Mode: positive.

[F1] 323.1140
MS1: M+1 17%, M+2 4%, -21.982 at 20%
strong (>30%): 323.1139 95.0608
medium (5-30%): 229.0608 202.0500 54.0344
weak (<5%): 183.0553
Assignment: Formula only (level 4): C17H14N4O3, [M+H]+. RT = 1.1 min Energy setting: 57.
Peak formulas, by exact mass: 54.0344: C3H4N+; 95.0608: C5H7N2+; 202.0500: C11H8NO3+; 229.0608: C12H9N2O3+ (loss of C5H6N2); 323.1139: C17H15N4O3+ precursor

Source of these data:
Instrument: Thermo Q Exactive HF hybrid Orbitrap
Run details: material: bacterial growth medium; dose: 20 µM; treatment: Alosetronmonohydrochloride; medium: Brain Heart Infusion; run type: medium control
Dataset: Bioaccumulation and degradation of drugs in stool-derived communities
